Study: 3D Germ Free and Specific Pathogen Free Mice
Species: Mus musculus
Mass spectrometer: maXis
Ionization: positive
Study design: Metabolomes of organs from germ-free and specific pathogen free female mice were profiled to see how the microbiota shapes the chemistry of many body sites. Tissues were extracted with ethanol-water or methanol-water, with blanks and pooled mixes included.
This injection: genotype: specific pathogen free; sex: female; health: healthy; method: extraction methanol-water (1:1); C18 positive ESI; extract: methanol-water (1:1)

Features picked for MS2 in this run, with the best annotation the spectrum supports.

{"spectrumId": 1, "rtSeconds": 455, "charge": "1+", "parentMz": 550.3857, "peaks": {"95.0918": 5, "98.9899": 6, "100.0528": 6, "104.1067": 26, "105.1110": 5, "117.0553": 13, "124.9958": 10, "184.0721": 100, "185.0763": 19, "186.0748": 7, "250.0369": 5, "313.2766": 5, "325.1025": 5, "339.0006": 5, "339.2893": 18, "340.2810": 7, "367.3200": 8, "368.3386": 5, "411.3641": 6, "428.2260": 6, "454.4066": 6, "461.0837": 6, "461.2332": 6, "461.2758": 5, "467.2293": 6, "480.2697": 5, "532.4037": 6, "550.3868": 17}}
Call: LPC 20:1, C28H56NO7P, [M+H]+; lysophosphatidylcholine by its class-specific fragments.
Peak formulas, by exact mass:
550.3868 C28H57NO7P+ (precursor)
367.3200 C23H43O3+
339.2893 C21H39O3+
184.0721 C9H12O4+•
117.0553 C5H9O3+
104.1067 C5H14NO+

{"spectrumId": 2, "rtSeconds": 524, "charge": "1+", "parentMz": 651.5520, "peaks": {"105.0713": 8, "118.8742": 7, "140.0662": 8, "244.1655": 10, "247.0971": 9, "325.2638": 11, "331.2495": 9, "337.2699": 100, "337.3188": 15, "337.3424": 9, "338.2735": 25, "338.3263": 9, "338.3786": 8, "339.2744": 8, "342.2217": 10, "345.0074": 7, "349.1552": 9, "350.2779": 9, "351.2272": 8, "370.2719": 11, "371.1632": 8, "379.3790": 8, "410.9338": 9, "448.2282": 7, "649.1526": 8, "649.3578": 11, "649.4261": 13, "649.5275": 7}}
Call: Composition C38H76NaO6+; not identified further. This ion alone may not settle the call. Confidence 0.93.
Peak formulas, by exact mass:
337.2699 C19H38NaO3+
331.2495 C18H35O5+

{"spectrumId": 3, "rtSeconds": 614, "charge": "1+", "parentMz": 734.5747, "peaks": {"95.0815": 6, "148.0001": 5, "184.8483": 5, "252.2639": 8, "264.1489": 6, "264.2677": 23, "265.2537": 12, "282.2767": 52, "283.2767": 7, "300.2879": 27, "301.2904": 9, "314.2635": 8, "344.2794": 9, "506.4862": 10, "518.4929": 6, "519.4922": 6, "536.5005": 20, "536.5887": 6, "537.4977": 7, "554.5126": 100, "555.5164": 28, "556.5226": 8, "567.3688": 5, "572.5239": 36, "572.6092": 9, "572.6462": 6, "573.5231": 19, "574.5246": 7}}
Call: C40H80NO10+; most likely C40H79NO10 as [M+H]+. No structure assigned. Class: Sphingolipids. Confidence 0.98.
Peak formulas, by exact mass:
573.5231 C38H69O3+
572.5239 C34H70NO5+
554.5126 C34H68NO4+
536.5005 C34H66NO3+
506.4862 C37H62+•
344.2794 C19H38NO4+
300.2879 C18H38NO2+
265.2537 C18H33O+
264.2677 C18H34N+

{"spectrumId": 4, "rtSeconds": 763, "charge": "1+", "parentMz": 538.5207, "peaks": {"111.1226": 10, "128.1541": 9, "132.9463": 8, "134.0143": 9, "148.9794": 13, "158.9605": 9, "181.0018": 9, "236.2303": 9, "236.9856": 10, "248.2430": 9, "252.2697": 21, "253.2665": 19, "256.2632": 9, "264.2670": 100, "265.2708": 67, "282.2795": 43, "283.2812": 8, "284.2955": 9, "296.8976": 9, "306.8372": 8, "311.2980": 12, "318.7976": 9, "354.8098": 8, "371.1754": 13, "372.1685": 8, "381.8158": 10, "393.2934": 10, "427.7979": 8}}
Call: Cer 18:1;O2/16:0, C34H67NO3, [M+H]+; ceramide by its class-specific fragments. Double-bond positions are not determined.
Peak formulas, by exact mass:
284.2955 C18H38NO+
282.2795 C18H36NO+
264.2670 C18H34N+
256.2632 C16H34NO+
252.2697 C17H34N+
